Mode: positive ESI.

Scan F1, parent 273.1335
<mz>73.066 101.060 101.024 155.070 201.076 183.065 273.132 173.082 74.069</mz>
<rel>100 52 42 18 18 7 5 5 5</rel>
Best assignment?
Peaks explained: 101.060 C5H9O2+, 73.066 C4H9O+. Formula only (level 4): ion C13H21O6+; adduct uncertain. Retention 241 s.

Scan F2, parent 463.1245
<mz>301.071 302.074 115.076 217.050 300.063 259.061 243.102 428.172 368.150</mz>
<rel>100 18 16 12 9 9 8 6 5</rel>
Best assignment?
The ion is C22H23O11+. (p = 0.99). Retention 221 s.

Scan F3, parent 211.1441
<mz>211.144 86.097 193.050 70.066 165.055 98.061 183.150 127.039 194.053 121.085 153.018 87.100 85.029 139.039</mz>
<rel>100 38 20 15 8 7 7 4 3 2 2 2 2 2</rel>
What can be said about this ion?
Assigned ions: 86.097 C5H12N+, 70.066 C4H8N+. The ion is C11H19N2O2+. (p = 1.00). Retention 252 s.
Ranked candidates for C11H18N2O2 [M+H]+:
- Cyclo(proline-leucine), CC(C)CC1NC(=O)C2CCCN2C1=O 25%
- not listed 75%

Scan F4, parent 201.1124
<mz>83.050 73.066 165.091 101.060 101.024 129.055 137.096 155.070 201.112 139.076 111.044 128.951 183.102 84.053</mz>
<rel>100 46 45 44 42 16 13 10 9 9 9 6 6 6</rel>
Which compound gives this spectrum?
Peaks explained: 83.050 C5H7O+, 73.066 C4H9O+. The ion is C10H17O4+. (p = 0.98). Retention 261 s.

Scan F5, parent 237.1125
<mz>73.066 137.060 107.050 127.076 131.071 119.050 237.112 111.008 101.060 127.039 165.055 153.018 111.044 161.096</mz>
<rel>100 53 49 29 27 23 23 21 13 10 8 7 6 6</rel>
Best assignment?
Main product ions: 137.060 C8H9O2+, 127.076 C7H11O2+, 107.050 C7H7O+, 73.066 C4H9O+. C13H17O4+; most likely C13H16O4 as [M+H]+. No structure assigned. (p = 0.92). Retention 217 s.

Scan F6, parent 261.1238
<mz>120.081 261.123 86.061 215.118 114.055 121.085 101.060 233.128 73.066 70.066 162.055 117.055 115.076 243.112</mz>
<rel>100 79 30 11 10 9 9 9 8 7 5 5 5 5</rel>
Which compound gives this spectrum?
The ion is C14H17N2O3+. (p = 1.00). Retention 233 s.

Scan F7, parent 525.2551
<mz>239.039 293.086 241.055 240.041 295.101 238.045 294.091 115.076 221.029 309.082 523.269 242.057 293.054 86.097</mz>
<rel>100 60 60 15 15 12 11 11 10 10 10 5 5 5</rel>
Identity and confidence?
No annotation. Retention 233 s.

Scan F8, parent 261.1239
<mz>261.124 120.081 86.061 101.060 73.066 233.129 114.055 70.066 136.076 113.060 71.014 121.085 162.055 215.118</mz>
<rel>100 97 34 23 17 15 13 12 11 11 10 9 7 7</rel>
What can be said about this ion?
C14H17N2O3+; most likely C14H16N2O3 as [M+H]+. No structure assigned. (p = 0.97). Retention 243 s.
Ranked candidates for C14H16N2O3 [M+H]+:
- cyclo(Phe-4-Hyp), O=C1C(Cc2ccccc2)N=C(O)C2CC(O)CN12 13%
- cyclo(-L-Phe-D-6-Hyp), O=C1C(Cc2ccccc2)N=C(O)C2(O)CCCN12 13%
- not listed 74%

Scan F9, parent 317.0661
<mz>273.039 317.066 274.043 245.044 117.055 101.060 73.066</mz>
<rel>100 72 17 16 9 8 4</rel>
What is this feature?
Best ion formula, uncertain: C16H13O7+. (p = 0.69). Retention 238 s.

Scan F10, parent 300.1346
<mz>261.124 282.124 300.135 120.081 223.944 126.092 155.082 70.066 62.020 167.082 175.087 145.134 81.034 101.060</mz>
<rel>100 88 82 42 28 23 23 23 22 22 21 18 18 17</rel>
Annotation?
Main product ions: 282.124 C16H16N3O2+, 261.124 C14H17N2O3+, 126.092 C7H12NO+, 120.081 C8H10N+. C16H18N3O3+; most likely C16H17N3O3 as [M+H]+. No structure assigned. (p = 0.78). Retention 203 s.
Ranked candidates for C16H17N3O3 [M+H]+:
- O=C1C2CC3(O)c4ccccc4NC3N2C(=O)C2CCCN12 43%
- not listed 57%

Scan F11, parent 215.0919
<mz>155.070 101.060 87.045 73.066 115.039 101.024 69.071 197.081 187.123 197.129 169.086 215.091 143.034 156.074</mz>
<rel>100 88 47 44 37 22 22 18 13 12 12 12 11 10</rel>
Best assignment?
Best ion formula, uncertain: C10H15O5+. (p = 0.88). Retention 200 s.

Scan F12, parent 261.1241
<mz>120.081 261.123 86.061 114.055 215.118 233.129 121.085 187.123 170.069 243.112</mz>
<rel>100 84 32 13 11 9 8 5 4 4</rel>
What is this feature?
The ion is C14H17N2O3+. (p = 1.00). Retention 201 s.

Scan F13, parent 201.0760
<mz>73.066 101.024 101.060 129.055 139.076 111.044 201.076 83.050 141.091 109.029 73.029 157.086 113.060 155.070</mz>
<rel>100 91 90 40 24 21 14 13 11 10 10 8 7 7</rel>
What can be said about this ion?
Fragment formulas: 101.060 C5H9O2+, 101.024 C4H5O3+, 73.066 C4H9O+. Best ion formula, uncertain: C9H13O5+. (p = 0.82). Retention 207 s.

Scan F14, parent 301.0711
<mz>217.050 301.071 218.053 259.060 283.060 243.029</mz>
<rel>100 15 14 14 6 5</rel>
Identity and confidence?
Best ion formula, uncertain: C16H13O6+. (p = 0.79). Retention 238 s.

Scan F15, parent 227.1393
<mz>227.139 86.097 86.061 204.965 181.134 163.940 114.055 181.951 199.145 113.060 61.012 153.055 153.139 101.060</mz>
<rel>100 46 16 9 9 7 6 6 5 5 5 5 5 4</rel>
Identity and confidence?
The ion is C11H19N2O3+. (p = 0.99). Retention 239 s.

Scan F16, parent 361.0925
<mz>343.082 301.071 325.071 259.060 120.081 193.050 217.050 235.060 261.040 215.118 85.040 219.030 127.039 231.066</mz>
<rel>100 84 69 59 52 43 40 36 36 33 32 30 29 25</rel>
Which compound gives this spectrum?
Main product ions: 343.082 C18H15O7+, 325.071 C18H13O6+, 301.071 C16H13O6+, 259.060 C14H11O5+. Formula C18H16O8 ([M+H]+), rings plus double bonds: 11. No structure assigned. Retention 264 s.

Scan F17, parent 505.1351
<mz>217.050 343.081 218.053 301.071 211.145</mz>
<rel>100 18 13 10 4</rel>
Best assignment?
Unassigned. Retention 204 s.

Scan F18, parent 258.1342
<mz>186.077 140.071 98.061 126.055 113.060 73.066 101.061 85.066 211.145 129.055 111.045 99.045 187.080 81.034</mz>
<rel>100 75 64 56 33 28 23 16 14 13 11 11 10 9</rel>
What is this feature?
Main product ions: 186.077 C8H12NO4+, 140.071 C7H10NO2+, 126.055 C6H8NO2+, 113.060 C6H9O2+, 98.061 C5H8NO+, 73.066 C4H9O+. Best ion formula, uncertain: C12H20NO5+. (p = 0.79). Retention 216 s.

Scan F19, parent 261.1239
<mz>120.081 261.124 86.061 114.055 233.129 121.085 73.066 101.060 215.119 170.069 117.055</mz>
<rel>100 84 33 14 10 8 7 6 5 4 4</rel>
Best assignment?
Main product ions: 233.129 C13H17N2O2+, 120.081 C8H10N+, 114.055 C5H8NO2+, 86.061 C4H8NO+. The ion is C14H17N2O3+. (p = 1.00). Retention 222 s.

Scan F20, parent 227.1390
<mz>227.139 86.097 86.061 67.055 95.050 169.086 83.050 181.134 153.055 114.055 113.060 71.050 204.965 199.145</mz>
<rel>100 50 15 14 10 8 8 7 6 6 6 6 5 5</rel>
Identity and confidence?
Main product ions: 169.086 C9H13O3+, 95.050 C6H7O+, 86.097 C5H12N+, 86.061 C4H8NO+, 83.050 C5H7O+, 67.055 C5H7+. The ion is C11H19N2O3+. (p = 1.00). Retention 228 s.

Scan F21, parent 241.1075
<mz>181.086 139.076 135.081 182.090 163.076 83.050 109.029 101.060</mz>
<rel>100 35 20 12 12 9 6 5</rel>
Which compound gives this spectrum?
Main product ions: 181.086 C10H13O3+, 139.076 C8H11O2+, 135.081 C9H11O+. Best ion formula, uncertain: C12H17O5+. (p = 0.61). Retention 257 s.

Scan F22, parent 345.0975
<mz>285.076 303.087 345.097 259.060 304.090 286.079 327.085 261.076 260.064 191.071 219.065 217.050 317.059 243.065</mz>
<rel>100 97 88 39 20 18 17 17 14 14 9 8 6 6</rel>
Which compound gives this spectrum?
Assigned ions: 303.087 C16H15O6+, 285.076 C16H13O5+, 261.076 C14H13O5+, 259.060 C14H11O5+. Level 4: C18H17O7+. Retention 249 s.

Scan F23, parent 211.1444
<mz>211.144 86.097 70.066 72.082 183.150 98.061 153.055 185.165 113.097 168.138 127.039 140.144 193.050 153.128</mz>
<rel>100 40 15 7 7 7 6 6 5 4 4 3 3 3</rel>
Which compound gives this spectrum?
C11H19N2O2+; most likely C11H18N2O2 as [M+H]+. No structure assigned. Likely class: Carboxylic acids and derivatives. (p = 1.00). Retention 263 s.
Ranked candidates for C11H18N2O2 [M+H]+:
- Cyclo(proline-leucine), CC(C)CC1NC(=O)C2CCCN2C1=O 44%
- not listed 56%

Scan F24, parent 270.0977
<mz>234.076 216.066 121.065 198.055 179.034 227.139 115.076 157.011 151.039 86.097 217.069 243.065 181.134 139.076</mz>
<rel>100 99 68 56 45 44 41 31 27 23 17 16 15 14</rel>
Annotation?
Main product ions: 234.076 C12H12NO4+, 216.066 C12H10NO3+. C12H16NO6+; most likely C12H15NO6 as [M+H]+. No structure assigned. (p = 0.96). Retention 215 s.
Ranked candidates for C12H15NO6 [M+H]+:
- 2-(2,3,4,5-tetrahydroxypent-1-enylamino)benzoic acid, O=C(O)c1ccccc1NC=C(O)C(O)C(O)CO 7%
- 2-[(2,3,4-trihydroxyoxolan-2-yl)methylamino]benzoic acid, O=C(O)c1ccccc1NCC1(O)OCC(O)C1O 3%
- not listed 90%

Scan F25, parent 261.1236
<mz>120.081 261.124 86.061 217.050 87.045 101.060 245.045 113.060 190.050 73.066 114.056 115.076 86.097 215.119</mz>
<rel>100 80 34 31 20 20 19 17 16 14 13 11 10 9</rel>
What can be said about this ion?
Fragments: 120.081 C8H10N+, 101.060 C5H9O2+, 87.045 C4H7O2+, 86.061 C4H8NO+. C14H17N2O3+; most likely C14H16N2O3 as [M+H]+. No structure assigned. (p = 0.92). Retention 254 s.
Ranked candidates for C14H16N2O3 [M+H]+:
- cyclo(Phe-4-Hyp), O=C1C(Cc2ccccc2)N=C(O)C2CC(O)CN12 20%
- cyclo(-L-Phe-D-6-Hyp), O=C1C(Cc2ccccc2)N=C(O)C2(O)CCCN12 16%
- not listed 64%

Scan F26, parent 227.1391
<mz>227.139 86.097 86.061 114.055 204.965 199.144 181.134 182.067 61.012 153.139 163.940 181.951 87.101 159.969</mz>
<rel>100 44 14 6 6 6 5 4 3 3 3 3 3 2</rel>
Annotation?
C11H19N2O3+; most likely C11H18N2O3 as [M+H]+. No structure assigned. Likely class: Carboxylic acids and derivatives. (p = 0.98). Retention 207 s.

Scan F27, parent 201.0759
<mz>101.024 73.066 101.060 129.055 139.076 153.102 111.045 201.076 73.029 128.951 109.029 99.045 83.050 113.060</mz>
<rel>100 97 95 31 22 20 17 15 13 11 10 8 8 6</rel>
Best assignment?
Best ion formula, uncertain: C9H13O5+. (p = 0.82). Retention 240 s.

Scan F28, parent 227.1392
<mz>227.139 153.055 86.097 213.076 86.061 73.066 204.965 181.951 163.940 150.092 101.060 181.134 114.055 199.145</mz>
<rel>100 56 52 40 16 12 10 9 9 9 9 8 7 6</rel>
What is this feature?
Main product ions: 153.055 C8H9O3+, 86.097 C5H12N+, 86.061 C4H8NO+, 73.066 C4H9O+. C11H19N2O3+; most likely C11H18N2O3 as [M+H]+. No structure assigned. Likely class: Carboxylic acids and derivatives. (p = 0.94). Retention 261 s.
Ranked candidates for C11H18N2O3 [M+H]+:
- CCC(C)C1NC(=O)C2C(O)CCN2C1=O 6%
- CCC(C)C1NC(=O)C2CC(O)CN2C1=O 5%
- CCC(C)C1NC(=O)C2CCC(O)N2C1=O 3%
- not listed 86%

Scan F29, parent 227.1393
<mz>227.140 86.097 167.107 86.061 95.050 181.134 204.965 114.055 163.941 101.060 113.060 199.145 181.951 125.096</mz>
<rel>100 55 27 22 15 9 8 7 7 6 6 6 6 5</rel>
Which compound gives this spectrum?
C11H19N2O3+; most likely C11H18N2O3 as [M+H]+. No structure assigned. Likely class: Carboxylic acids and derivatives. (p = 0.99). Retention 250 s.
Ranked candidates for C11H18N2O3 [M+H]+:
- CCC(C)C1NC(=O)C2C(O)CCN2C1=O 15%
- CC(C)CC1NC(=O)C2C(O)CCN2C1=O 15%
- cyclo(L-Leu-L-4-Hyp), CC(C)CC1NC(=O)C2CC(O)CN2C1=O 6%
- CCC(C)C1NC(=O)C2CC(O)CN2C1=O 5%
- CC(C)CC1N=C(O)C2CCC(O)N2C1=O 5%
- not listed 54%

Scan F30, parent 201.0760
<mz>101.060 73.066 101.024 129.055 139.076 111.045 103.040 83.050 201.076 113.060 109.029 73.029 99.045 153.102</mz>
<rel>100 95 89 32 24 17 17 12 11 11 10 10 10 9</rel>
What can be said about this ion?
Fragment formulas: 129.055 C6H9O3+, 101.060 C5H9O2+, 101.024 C4H5O3+, 73.066 C4H9O+. Best ion formula, uncertain: C9H13O5+. (p = 0.82). Retention 230 s.

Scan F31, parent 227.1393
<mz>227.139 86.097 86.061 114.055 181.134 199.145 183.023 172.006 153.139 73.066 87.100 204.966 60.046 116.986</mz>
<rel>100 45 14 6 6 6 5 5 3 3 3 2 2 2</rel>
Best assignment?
Fragment formulas: 181.134 C10H17N2O+, 114.055 C5H8NO2+, 86.097 C5H12N+, 86.061 C4H8NO+. The ion is C11H19N2O3+. (p = 1.00). Retention 197 s.

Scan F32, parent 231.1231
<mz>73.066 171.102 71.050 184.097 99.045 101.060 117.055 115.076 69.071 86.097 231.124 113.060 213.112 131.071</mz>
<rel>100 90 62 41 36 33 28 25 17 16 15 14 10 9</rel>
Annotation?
Formula only (level 4): C11H18O5, [M+H]+. Retention 242 s.

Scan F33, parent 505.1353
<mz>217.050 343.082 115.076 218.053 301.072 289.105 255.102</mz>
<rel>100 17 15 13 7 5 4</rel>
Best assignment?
Unknown. Retention 218 s.

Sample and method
Source: Fusarium fujikuroi
MS platform: Q Exactive
Treatment: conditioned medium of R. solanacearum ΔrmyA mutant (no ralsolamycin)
Medium: low-nitrogen ICI medium (6 mM NH4NO3)
Material: culture extract
Title: Fusarium
